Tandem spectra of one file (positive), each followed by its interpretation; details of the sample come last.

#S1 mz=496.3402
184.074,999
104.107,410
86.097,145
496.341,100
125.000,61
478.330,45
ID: [M+H]+ of LPC 16:0, C24H50NO7P (rule-based lipid annotation). The spectrum gives chain length, not branching or attachment site. Retention 10.2 min.
Annotated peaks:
- m/z 496.341 C24H51NO7P+ (precursor)
- m/z 478.330 C24H49NO6P+ (loss of H2O)
- m/z 184.074 C5H15NO4P+
- m/z 125.000 C2H6O4P+
- m/z 104.107 C5H14NO+
- m/z 86.097 C5H12N+

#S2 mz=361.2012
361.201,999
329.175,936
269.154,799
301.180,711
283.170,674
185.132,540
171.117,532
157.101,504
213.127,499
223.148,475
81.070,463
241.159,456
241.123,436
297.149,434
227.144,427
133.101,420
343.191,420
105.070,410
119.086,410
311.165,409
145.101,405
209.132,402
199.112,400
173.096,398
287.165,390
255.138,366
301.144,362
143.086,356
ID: The ion is C21H29O5+. Confidence 1.00. Retention 10.1 min.
Annotated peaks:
- m/z 361.201 C21H29O5+ (precursor)
- m/z 343.191 C21H27O4+ (loss of H2O)
- m/z 329.175 C20H25O4+ (loss of CH4O)
- m/z 311.165 C20H23O3+ (loss of CH6O2)
- m/z 301.180 C19H25O3+ (loss of C2H4O2)
- m/z 301.144 C18H21O4+ (loss of C3H8O)
- m/z 297.149 C19H21O3+ (loss of C2H8O2)
- m/z 287.165 C18H23O3+ (loss of C3H6O2)
- m/z 283.170 C19H23O2+ (loss of C2H6O3)
- m/z 269.154 C18H21O2+ (loss of C3H8O3)
- m/z 255.138 C17H19O2+
- m/z 241.159 C17H21O+
- m/z 241.123 C16H17O2+
- m/z 227.144 C16H19O+
- m/z 223.148 C17H19+
- m/z 213.127 C15H17O+
- m/z 209.132 C16H17+
- m/z 199.112 C14H15O+
- m/z 185.132 C14H17+
- m/z 173.096 C12H13O+
- m/z 171.117 C13H15+
- m/z 157.101 C12H13+
- m/z 145.101 C11H13+
- m/z 143.086 C11H11+
- m/z 133.101 C10H13+
- m/z 119.086 C9H11+
- m/z 105.070 C8H9+
- m/z 81.070 C6H9+

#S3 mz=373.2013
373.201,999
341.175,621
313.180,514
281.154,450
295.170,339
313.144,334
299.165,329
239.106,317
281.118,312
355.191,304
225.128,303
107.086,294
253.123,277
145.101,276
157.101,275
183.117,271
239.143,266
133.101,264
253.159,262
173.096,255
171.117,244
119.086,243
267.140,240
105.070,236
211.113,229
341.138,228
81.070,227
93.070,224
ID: The ion is C22H29O5+. Confidence 1.00. Retention 9.9 min.
Annotated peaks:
- m/z 373.201 C22H29O5+ (precursor)
- m/z 355.191 C22H27O4+ (loss of H2O)
- m/z 341.175 C21H25O4+ (loss of CH4O)
- m/z 313.180 C20H25O3+ (loss of C2H4O2)
- m/z 313.144 C19H21O4+ (loss of C3H8O)
- m/z 299.165 C19H23O3+ (loss of C3H6O2)
- m/z 295.170 C20H23O2+ (loss of C2H6O3)
- m/z 281.154 C19H21O2+ (loss of C3H8O3)
- m/z 267.140 C18H19O2+
- m/z 253.159 C18H21O+
- m/z 253.123 C17H17O2+
- m/z 239.143 C17H19O+
- m/z 225.128 C16H17O+
- m/z 211.113 C15H15O+
- m/z 183.117 C14H15+
- m/z 173.096 C12H13O+
- m/z 171.117 C13H15+
- m/z 157.101 C12H13+
- m/z 145.101 C11H13+
- m/z 133.101 C10H13+
- m/z 119.086 C9H11+
- m/z 107.086 C8H11+
- m/z 105.070 C8H9+
- m/z 93.070 C7H9+
- m/z 81.070 C6H9+

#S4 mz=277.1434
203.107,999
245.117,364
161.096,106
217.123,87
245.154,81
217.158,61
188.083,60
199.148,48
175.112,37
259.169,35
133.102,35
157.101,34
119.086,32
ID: The ion is C16H21O4+. Confidence 1.00. Retention 10.1 min.
Annotated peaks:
- m/z 245.117 C15H17O3+ (loss of CH4O)
- m/z 217.123 C14H17O2+ (loss of C2H4O2)
- m/z 203.107 C13H15O2+ (loss of C3H6O2)
- m/z 199.148 C15H19+ (loss of CH2O4)
- m/z 161.096 C11H13O+

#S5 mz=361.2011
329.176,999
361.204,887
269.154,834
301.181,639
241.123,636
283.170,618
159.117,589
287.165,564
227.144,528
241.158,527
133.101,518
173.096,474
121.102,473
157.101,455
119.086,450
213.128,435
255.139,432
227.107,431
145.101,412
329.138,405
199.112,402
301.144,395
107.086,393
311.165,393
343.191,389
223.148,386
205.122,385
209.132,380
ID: The ion is C21H29O5+. Confidence 0.99. Retention 10.0 min.
Annotated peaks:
- m/z 361.204 C21H29O5+ (precursor)
- m/z 343.191 C21H27O4+ (loss of H2O)
- m/z 329.176 C20H25O4+ (loss of CH4O)
- m/z 311.165 C20H23O3+ (loss of CH6O2)
- m/z 301.181 C19H25O3+ (loss of C2H4O2)
- m/z 301.144 C18H21O4+ (loss of C3H8O)
- m/z 287.165 C18H23O3+ (loss of C3H6O2)
- m/z 283.170 C19H23O2+ (loss of C2H6O3)
- m/z 269.154 C18H21O2+ (loss of C3H8O3)
- m/z 255.139 C17H19O2+
- m/z 241.123 C16H17O2+
- m/z 227.144 C16H19O+
- m/z 227.107 C15H15O2+
- m/z 223.148 C17H19+
- m/z 213.128 C15H17O+
- m/z 209.132 C16H17+
- m/z 205.122 C13H17O2+
- m/z 199.112 C14H15O+
- m/z 173.096 C12H13O+
- m/z 159.117 C12H15+
- m/z 157.101 C12H13+
- m/z 145.101 C11H13+
- m/z 133.101 C10H13+
- m/z 121.102 C9H13+
- m/z 119.086 C9H11+
- m/z 107.086 C8H11+

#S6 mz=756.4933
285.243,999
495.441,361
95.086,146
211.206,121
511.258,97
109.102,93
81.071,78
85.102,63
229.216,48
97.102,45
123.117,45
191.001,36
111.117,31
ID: Head-group and chain ions give sulfoquinovosyldiacylglycerol: SQDG 14:0_14:0, C37H70O12S, [M+NH4]+. Retention 9.9 min.
Annotated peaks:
- m/z 511.258 C23H43O10S+
- m/z 495.441 C31H59O4+
- m/z 285.243 C17H33O3+
- m/z 229.216 C14H29O2+
- m/z 211.206 C14H27O+
- m/z 123.117 C9H15+
- m/z 109.102 C8H13+
- m/z 97.102 C7H13+
- m/z 95.086 C7H11+
- m/z 85.102 C6H13+
- m/z 81.071 C6H9+

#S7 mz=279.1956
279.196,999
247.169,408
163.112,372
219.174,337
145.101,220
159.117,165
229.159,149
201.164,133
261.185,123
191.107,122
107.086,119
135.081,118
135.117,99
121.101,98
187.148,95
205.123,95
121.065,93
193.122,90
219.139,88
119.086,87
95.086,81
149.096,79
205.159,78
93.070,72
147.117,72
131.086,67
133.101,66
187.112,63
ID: The ion is C17H27O3+. Confidence 1.00. Retention 10.1 min.
Annotated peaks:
- m/z 279.196 C17H27O3+ (precursor)
- m/z 261.185 C17H25O2+ (loss of H2O)
- m/z 247.169 C16H23O2+ (loss of CH4O)
- m/z 229.159 C16H21O+ (loss of CH6O2)
- m/z 219.174 C15H23O+ (loss of C2H4O2)
- m/z 219.139 C14H19O2+ (loss of C3H8O)
- m/z 205.159 C14H21O+ (loss of C3H6O2)
- m/z 205.123 C13H17O2+ (loss of C4H10O)
- m/z 201.164 C15H21+ (loss of C2H6O3)
- m/z 193.122 C12H17O2+ (loss of C5H10O)
- m/z 191.107 C12H15O2+ (loss of C5H12O)
- m/z 187.148 C14H19+ (loss of C3H8O3)
- m/z 163.112 C11H15O+
- m/z 159.117 C12H15+
- m/z 149.096 C10H13O+
- m/z 147.117 C11H15+
- m/z 145.101 C11H13+
- m/z 135.117 C10H15+
- m/z 135.081 C9H11O+
- m/z 133.101 C10H13+
- m/z 131.086 C10H11+
- m/z 121.101 C9H13+
- m/z 121.065 C8H9O+
- m/z 119.086 C9H11+
- m/z 107.086 C8H11+
- m/z 95.086 C7H11+
- m/z 93.070 C7H9+

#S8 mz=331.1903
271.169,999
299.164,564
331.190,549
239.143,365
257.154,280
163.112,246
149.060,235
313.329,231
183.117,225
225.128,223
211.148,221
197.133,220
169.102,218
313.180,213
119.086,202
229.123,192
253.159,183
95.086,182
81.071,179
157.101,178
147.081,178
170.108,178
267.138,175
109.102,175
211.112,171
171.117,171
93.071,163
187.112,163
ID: The ion is C20H27O4+. Confidence 1.00. Retention 10.4 min.
Annotated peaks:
- m/z 331.190 C20H27O4+ (precursor)
- m/z 313.180 C20H25O3+ (loss of H2O)
- m/z 299.164 C19H23O3+ (loss of CH4O)
- m/z 271.169 C18H23O2+ (loss of C2H4O2)
- m/z 267.138 C18H19O2+ (loss of C2H8O2)
- m/z 257.154 C17H21O2+ (loss of C3H6O2)
- m/z 253.159 C18H21O+ (loss of C2H6O3)
- m/z 239.143 C17H19O+ (loss of C3H8O3)
- m/z 229.123 C15H17O2+
- m/z 225.128 C16H17O+
- m/z 211.148 C16H19+
- m/z 211.112 C15H15O+
- m/z 197.133 C15H17+
- m/z 187.112 C13H15O+
- m/z 183.117 C14H15+
- m/z 171.117 C13H15+
- m/z 169.102 C13H13+
- m/z 163.112 C11H15O+
- m/z 157.101 C12H13+
- m/z 149.060 C9H9O2+
- m/z 147.081 C10H11O+
- m/z 119.086 C9H11+
- m/z 109.102 C8H13+
- m/z 95.086 C7H11+
- m/z 93.071 C7H9+
- m/z 81.071 C6H9+

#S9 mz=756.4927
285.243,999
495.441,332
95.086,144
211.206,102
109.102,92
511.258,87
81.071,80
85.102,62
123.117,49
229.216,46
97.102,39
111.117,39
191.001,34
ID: Fragments are those of a sulfoquinovosyldiacylglycerol. Mass fits SQDG 14:0_14:0, C37H70O12S, as [M+NH4]+. Retention 10.3 min.
Annotated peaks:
- m/z 511.258 C23H43O10S+
- m/z 495.441 C31H59O4+
- m/z 285.243 C17H33O3+
- m/z 229.216 C14H29O2+
- m/z 211.206 C14H27O+
- m/z 123.117 C9H15+
- m/z 109.102 C8H13+
- m/z 95.086 C7H11+
- m/z 85.102 C6H13+
- m/z 81.071 C6H9+

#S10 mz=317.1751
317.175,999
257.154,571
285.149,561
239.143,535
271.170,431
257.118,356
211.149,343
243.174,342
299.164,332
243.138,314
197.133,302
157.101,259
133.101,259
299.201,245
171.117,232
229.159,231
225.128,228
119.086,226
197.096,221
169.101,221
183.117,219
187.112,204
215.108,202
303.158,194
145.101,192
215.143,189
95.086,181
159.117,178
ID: The ion is C19H25O4+. Confidence 1.00. Retention 9.8 min.
Annotated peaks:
- m/z 317.175 C19H25O4+ (precursor)
- m/z 299.164 C19H23O3+ (loss of H2O)
- m/z 285.149 C18H21O3+ (loss of CH4O)
- m/z 271.170 C18H23O2+ (loss of CH2O2)
- m/z 257.154 C17H21O2+ (loss of C2H4O2)
- m/z 257.118 C16H17O3+ (loss of C3H8O)
- m/z 243.174 C17H23O+ (loss of C2H2O3)
- m/z 239.143 C17H19O+ (loss of C2H6O3)
- m/z 229.159 C16H21O+ (loss of C3H4O3)
- m/z 225.128 C16H17O+ (loss of C3H8O3)
- m/z 215.143 C15H19O+
- m/z 215.108 C14H15O2+
- m/z 211.149 C16H19+
- m/z 197.133 C15H17+
- m/z 197.096 C14H13O+
- m/z 187.112 C13H15O+
- m/z 183.117 C14H15+
- m/z 171.117 C13H15+
- m/z 169.101 C13H13+
- m/z 159.117 C12H15+
- m/z 157.101 C12H13+
- m/z 145.101 C11H13+
- m/z 133.101 C10H13+
- m/z 119.086 C9H11+
- m/z 95.086 C7H11+

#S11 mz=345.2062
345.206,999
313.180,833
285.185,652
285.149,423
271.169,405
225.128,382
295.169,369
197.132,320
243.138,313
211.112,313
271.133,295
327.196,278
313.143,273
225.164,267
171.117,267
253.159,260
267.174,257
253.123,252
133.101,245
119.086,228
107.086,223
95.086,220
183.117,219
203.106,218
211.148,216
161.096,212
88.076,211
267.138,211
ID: The ion is C21H29O4+. Confidence 1.00. Retention 10.2 min.
Annotated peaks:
- m/z 345.206 C21H29O4+ (precursor)
- m/z 327.196 C21H27O3+ (loss of H2O)
- m/z 313.180 C20H25O3+ (loss of CH4O)
- m/z 285.185 C19H25O2+ (loss of C2H4O2)
- m/z 285.149 C18H21O3+ (loss of C3H8O)
- m/z 271.169 C18H23O2+ (loss of C3H6O2)
- m/z 271.133 C17H19O3+ (loss of C4H10O)
- m/z 267.138 C18H19O2+ (loss of C3H10O2)
- m/z 253.159 C18H21O+ (loss of C3H8O3)
- m/z 225.164 C17H21+
- m/z 225.128 C16H17O+
- m/z 211.148 C16H19+
- m/z 211.112 C15H15O+
- m/z 203.106 C13H15O2+
- m/z 197.132 C15H17+
- m/z 183.117 C14H15+
- m/z 171.117 C13H15+
- m/z 161.096 C11H13O+
- m/z 133.101 C10H13+
- m/z 119.086 C9H11+
- m/z 107.086 C8H11+
- m/z 95.086 C7H11+

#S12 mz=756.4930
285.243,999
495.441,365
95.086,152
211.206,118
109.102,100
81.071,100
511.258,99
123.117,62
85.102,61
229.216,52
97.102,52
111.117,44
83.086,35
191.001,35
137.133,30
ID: sulfoquinovosyldiacylglycerol; SQDG 14:0_14:0; C37H70O12S; [M+NH4]+. Branching and the place of the chain on the backbone are not determined. Retention 10.2 min.
Annotated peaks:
- m/z 511.258 C23H43O10S+
- m/z 495.441 C31H59O4+
- m/z 285.243 C17H33O3+
- m/z 229.216 C14H29O2+
- m/z 211.206 C14H27O+
- m/z 123.117 C9H15+
- m/z 111.117 C8H15+
- m/z 109.102 C8H13+
- m/z 97.102 C7H13+
- m/z 95.086 C7H11+
- m/z 85.102 C6H13+
- m/z 81.071 C6H9+

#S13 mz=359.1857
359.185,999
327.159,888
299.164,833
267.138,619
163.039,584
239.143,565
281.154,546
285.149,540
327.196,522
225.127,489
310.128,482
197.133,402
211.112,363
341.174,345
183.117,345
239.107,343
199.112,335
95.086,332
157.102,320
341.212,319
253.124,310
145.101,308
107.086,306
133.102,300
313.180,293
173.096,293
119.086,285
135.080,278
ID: The ion is C21H27O5+. Confidence 1.00. Retention 9.9 min.
Annotated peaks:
- m/z 359.185 C21H27O5+ (precursor)
- m/z 327.159 C20H23O4+ (loss of CH4O)
- m/z 313.180 C20H25O3+ (loss of CH2O2)
- m/z 299.164 C19H23O3+ (loss of C2H4O2)
- m/z 285.149 C18H21O3+ (loss of C3H6O2)
- m/z 281.154 C19H21O2+ (loss of C2H6O3)
- m/z 267.138 C18H19O2+ (loss of C3H8O3)
- m/z 253.124 C17H17O2+
- m/z 239.143 C17H19O+
- m/z 225.127 C16H17O+
- m/z 211.112 C15H15O+
- m/z 199.112 C14H15O+
- m/z 197.133 C15H17+
- m/z 183.117 C14H15+
- m/z 173.096 C12H13O+
- m/z 163.039 C9H7O3+
- m/z 157.102 C12H13+
- m/z 145.101 C11H13+
- m/z 135.080 C9H11O+
- m/z 133.102 C10H13+
- m/z 119.086 C9H11+
- m/z 107.086 C8H11+
- m/z 95.086 C7H11+

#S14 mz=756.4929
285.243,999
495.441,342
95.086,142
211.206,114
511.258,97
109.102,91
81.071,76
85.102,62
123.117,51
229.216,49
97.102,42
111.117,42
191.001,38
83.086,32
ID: [M+NH4]+ of SQDG 14:0_14:0, C37H70O12S (rule-based lipid annotation). Retention 10.0 min.
Annotated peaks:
- m/z 511.258 C23H43O10S+
- m/z 495.441 C31H59O4+
- m/z 285.243 C17H33O3+
- m/z 229.216 C14H29O2+
- m/z 211.206 C14H27O+
- m/z 123.117 C9H15+
- m/z 111.117 C8H15+
- m/z 109.102 C8H13+
- m/z 97.102 C7H13+
- m/z 95.086 C7H11+
- m/z 85.102 C6H13+
- m/z 81.071 C6H9+

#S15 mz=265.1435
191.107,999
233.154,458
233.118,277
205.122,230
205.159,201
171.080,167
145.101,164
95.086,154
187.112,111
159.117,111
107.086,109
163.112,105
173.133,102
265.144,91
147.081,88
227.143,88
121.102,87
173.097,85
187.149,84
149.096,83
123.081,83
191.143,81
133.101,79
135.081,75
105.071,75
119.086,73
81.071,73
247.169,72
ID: Likely formula C15H20O4 ([M+H]+, ion C15H21O4+). Confidence 0.87. Retention 10.0 min.
Annotated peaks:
- m/z 265.144 C15H21O4+ (precursor)
- m/z 233.118 C14H17O3+ (loss of CH4O)
- m/z 205.122 C13H17O2+ (loss of C2H4O2)
- m/z 191.143 C13H19O+ (loss of C2H2O3)
- m/z 191.107 C12H15O2+ (loss of C3H6O2)
- m/z 187.149 C14H19+ (loss of CH2O4)
- m/z 187.112 C13H15O+ (loss of C2H6O3)
- m/z 173.133 C13H17+ (loss of C2H4O4)
- m/z 173.097 C12H13O+ (loss of C3H8O3)
- m/z 171.080 C12H11O+ (loss of C3H10O3)
- m/z 163.112 C11H15O+
- m/z 159.117 C12H15+
- m/z 149.096 C10H13O+
- m/z 147.081 C10H11O+
- m/z 145.101 C11H13+
- m/z 135.081 C9H11O+
- m/z 133.101 C10H13+
- m/z 123.081 C8H11O+
- m/z 121.102 C9H13+
- m/z 119.086 C9H11+
- m/z 107.086 C8H11+
- m/z 105.071 C8H9+
- m/z 95.086 C7H11+
- m/z 81.071 C6H9+

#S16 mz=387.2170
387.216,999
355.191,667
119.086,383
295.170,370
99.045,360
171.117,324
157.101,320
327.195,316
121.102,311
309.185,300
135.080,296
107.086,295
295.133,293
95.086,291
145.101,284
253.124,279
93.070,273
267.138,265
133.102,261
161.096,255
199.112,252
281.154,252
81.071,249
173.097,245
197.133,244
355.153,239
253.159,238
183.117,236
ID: The ion is C23H31O5+. Confidence 1.00. Retention 10.2 min.
Annotated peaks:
- m/z 387.216 C23H31O5+ (precursor)
- m/z 355.191 C22H27O4+ (loss of CH4O)
- m/z 327.195 C21H27O3+ (loss of C2H4O2)
- m/z 309.185 C21H25O2+ (loss of C2H6O3)
- m/z 295.170 C20H23O2+ (loss of C3H8O3)
- m/z 281.154 C19H21O2+
- m/z 267.138 C18H19O2+
- m/z 253.159 C18H21O+
- m/z 253.124 C17H17O2+
- m/z 199.112 C14H15O+
- m/z 197.133 C15H17+
- m/z 183.117 C14H15+
- m/z 173.097 C12H13O+
- m/z 171.117 C13H15+
- m/z 161.096 C11H13O+
- m/z 157.101 C12H13+
- m/z 145.101 C11H13+
- m/z 135.080 C9H11O+
- m/z 133.102 C10H13+
- m/z 121.102 C9H13+
- m/z 119.086 C9H11+
- m/z 107.086 C8H11+
- m/z 99.045 C5H7O2+
- m/z 95.086 C7H11+
- m/z 93.070 C7H9+
- m/z 81.071 C6H9+

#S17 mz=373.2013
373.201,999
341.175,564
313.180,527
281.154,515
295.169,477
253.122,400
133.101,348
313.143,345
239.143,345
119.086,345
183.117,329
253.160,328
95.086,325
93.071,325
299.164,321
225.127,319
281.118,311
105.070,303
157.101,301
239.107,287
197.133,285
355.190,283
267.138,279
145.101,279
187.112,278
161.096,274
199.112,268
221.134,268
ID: The ion is C22H29O5+. Confidence 1.00. Retention 10.0 min.
Annotated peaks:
- m/z 373.201 C22H29O5+ (precursor)
- m/z 341.175 C21H25O4+ (loss of CH4O)
- m/z 313.180 C20H25O3+ (loss of C2H4O2)
- m/z 313.143 C19H21O4+ (loss of C3H8O)
- m/z 299.164 C19H23O3+ (loss of C3H6O2)
- m/z 281.154 C19H21O2+ (loss of C3H8O3)
- m/z 267.138 C18H19O2+
- m/z 253.160 C18H21O+
- m/z 253.122 C17H17O2+
- m/z 239.107 C16H15O2+
- m/z 225.127 C16H17O+
- m/z 221.134 C17H17+
- m/z 199.112 C14H15O+
- m/z 197.133 C15H17+
- m/z 187.112 C13H15O+
- m/z 183.117 C14H15+
- m/z 161.096 C11H13O+
- m/z 157.101 C12H13+
- m/z 145.101 C11H13+
- m/z 133.101 C10H13+
- m/z 119.086 C9H11+
- m/z 105.070 C8H9+
- m/z 95.086 C7H11+
- m/z 93.071 C7H9+

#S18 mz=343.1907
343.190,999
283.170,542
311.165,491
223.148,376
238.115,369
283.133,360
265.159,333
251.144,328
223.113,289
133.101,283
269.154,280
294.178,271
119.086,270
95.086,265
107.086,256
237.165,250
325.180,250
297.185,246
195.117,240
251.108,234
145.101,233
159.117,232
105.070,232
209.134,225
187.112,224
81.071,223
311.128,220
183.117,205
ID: The ion is C21H27O4+. Confidence 1.00. Retention 10.2 min.
Annotated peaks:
- m/z 343.190 C21H27O4+ (precursor)
- m/z 325.180 C21H25O3+ (loss of H2O)
- m/z 311.165 C20H23O3+ (loss of CH4O)
- m/z 297.185 C20H25O2+ (loss of CH2O2)
- m/z 283.170 C19H23O2+ (loss of C2H4O2)
- m/z 283.133 C18H19O3+ (loss of C3H8O)
- m/z 269.154 C18H21O2+ (loss of C3H6O2)
- m/z 265.159 C19H21O+ (loss of C2H6O3)
- m/z 251.144 C18H19O+ (loss of C3H8O3)
- m/z 237.165 C18H21+
- m/z 223.148 C17H19+
- m/z 223.113 C16H15O+
- m/z 209.134 C16H17+
- m/z 195.117 C15H15+
- m/z 187.112 C13H15O+
- m/z 183.117 C14H15+
- m/z 159.117 C12H15+
- m/z 145.101 C11H13+
- m/z 133.101 C10H13+
- m/z 119.086 C9H11+
- m/z 107.086 C8H11+
- m/z 105.070 C8H9+
- m/z 95.086 C7H11+
- m/z 81.071 C6H9+

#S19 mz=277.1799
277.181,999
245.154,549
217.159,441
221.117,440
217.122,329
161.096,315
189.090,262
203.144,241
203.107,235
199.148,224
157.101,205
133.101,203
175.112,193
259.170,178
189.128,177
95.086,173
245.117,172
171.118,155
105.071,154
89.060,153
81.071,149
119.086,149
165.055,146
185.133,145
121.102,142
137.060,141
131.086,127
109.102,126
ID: The ion is C17H25O3+. Confidence 1.00. Retention 10.2 min.
Annotated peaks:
- m/z 277.181 C17H25O3+ (precursor)
- m/z 259.170 C17H23O2+ (loss of H2O)
- m/z 245.154 C16H21O2+ (loss of CH4O)
- m/z 221.117 C13H17O3+ (loss of C4H8)
- m/z 217.159 C15H21O+ (loss of C2H4O2)
- m/z 217.122 C14H17O2+ (loss of C3H8O)
- m/z 203.144 C14H19O+ (loss of C3H6O2)
- m/z 203.107 C13H15O2+ (loss of C4H10O)
- m/z 199.148 C15H19+ (loss of C2H6O3)
- m/z 189.128 C13H17O+ (loss of C4H8O2)
- m/z 185.133 C14H17+ (loss of C3H8O3)
- m/z 175.112 C12H15O+
- m/z 171.118 C13H15+
- m/z 165.055 C9H9O3+
- m/z 161.096 C11H13O+
- m/z 157.101 C12H13+
- m/z 137.060 C8H9O2+
- m/z 133.101 C10H13+
- m/z 131.086 C10H11+
- m/z 121.102 C9H13+
- m/z 119.086 C9H11+
- m/z 109.102 C8H13+
- m/z 105.071 C8H9+
- m/z 95.086 C7H11+
- m/z 81.071 C6H9+

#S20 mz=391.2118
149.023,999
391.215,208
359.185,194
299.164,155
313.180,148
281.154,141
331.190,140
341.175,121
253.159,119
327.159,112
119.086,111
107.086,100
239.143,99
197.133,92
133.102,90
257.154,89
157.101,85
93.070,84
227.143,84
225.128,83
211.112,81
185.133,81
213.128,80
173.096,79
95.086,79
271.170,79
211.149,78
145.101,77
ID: The ion is C22H31O6+. Confidence 1.00. Retention 10.1 min.
Annotated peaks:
- m/z 391.215 C22H31O6+ (precursor)
- m/z 359.185 C21H27O5+ (loss of CH4O)
- m/z 341.175 C21H25O4+ (loss of CH6O2)
- m/z 327.159 C20H23O4+ (loss of C2H8O2)
- m/z 313.180 C20H25O3+ (loss of C2H6O3)
- m/z 299.164 C19H23O3+ (loss of C3H8O3)
- m/z 281.154 C19H21O2+
- m/z 271.170 C18H23O2+
- m/z 257.154 C17H21O2+
- m/z 253.159 C18H21O+
- m/z 239.143 C17H19O+
- m/z 225.128 C16H17O+
- m/z 213.128 C15H17O+
- m/z 211.149 C16H19+
- m/z 211.112 C15H15O+
- m/z 197.133 C15H17+
- m/z 185.133 C14H17+
- m/z 173.096 C12H13O+
- m/z 157.101 C12H13+
- m/z 149.023 C8H5O3+
- m/z 145.101 C11H13+
- m/z 133.102 C10H13+
- m/z 119.086 C9H11+
- m/z 107.086 C8H11+
- m/z 95.086 C7H11+
- m/z 93.070 C7H9+

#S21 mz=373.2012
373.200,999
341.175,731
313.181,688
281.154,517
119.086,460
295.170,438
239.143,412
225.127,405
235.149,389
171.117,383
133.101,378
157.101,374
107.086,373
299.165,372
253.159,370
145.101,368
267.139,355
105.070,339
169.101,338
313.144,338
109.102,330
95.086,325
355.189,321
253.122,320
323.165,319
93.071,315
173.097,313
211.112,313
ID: The ion is C22H29O5+. May be an in-source fragment. Confidence 1.00. Retention 10.2 min.
Annotated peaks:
- m/z 373.200 C22H29O5+ (precursor)
- m/z 341.175 C21H25O4+ (loss of CH4O)
- m/z 323.165 C21H23O3+ (loss of CH6O2)
- m/z 313.181 C20H25O3+ (loss of C2H4O2)
- m/z 313.144 C19H21O4+ (loss of C3H8O)
- m/z 299.165 C19H23O3+ (loss of C3H6O2)
- m/z 295.170 C20H23O2+ (loss of C2H6O3)
- m/z 281.154 C19H21O2+ (loss of C3H8O3)
- m/z 267.139 C18H19O2+
- m/z 253.159 C18H21O+
- m/z 239.143 C17H19O+
- m/z 235.149 C18H19+
- m/z 211.112 C15H15O+
- m/z 173.097 C12H13O+
- m/z 171.117 C13H15+
- m/z 169.101 C13H13+
- m/z 157.101 C12H13+
- m/z 145.101 C11H13+
- m/z 133.101 C10H13+
- m/z 119.086 C9H11+
- m/z 109.102 C8H13+
- m/z 107.086 C8H11+
- m/z 105.070 C8H9+
- m/z 95.086 C7H11+
- m/z 93.071 C7H9+

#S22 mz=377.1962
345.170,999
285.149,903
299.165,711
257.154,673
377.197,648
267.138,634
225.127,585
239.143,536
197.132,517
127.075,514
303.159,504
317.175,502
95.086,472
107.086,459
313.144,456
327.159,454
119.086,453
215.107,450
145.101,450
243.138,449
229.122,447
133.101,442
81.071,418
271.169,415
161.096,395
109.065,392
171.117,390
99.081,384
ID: Likely formula C21H28O6 ([M+H]+, ion C21H29O6+). Confidence 0.87. Retention 9.9 min.
Annotated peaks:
- m/z 377.197 C21H29O6+ (precursor)
- m/z 345.170 C20H25O5+ (loss of CH4O)
- m/z 327.159 C20H23O4+ (loss of CH6O2)
- m/z 317.175 C19H25O4+ (loss of C2H4O2)
- m/z 313.144 C19H21O4+ (loss of C2H8O2)
- m/z 303.159 C18H23O4+ (loss of C3H6O2)
- m/z 299.165 C19H23O3+ (loss of C2H6O3)
- m/z 285.149 C18H21O3+ (loss of C3H8O3)
- m/z 267.138 C18H19O2+
- m/z 257.154 C17H21O2+
- m/z 243.138 C16H19O2+
- m/z 239.143 C17H19O+
- m/z 229.122 C15H17O2+
- m/z 215.107 C14H15O2+
- m/z 197.132 C15H17+
- m/z 171.117 C13H15+
- m/z 161.096 C11H13O+
- m/z 145.101 C11H13+
- m/z 133.101 C10H13+
- m/z 127.075 C7H11O2+
- m/z 119.086 C9H11+
- m/z 109.065 C7H9O+
- m/z 107.086 C8H11+
- m/z 99.081 C6H11O+
- m/z 95.086 C7H11+
- m/z 81.071 C6H9+

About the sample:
Source given for the study: environmental samples
Instrument: Q Exactive
Preparation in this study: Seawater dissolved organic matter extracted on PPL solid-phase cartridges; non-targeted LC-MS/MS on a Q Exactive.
Extract: PPL solid-phase extraction
Setting: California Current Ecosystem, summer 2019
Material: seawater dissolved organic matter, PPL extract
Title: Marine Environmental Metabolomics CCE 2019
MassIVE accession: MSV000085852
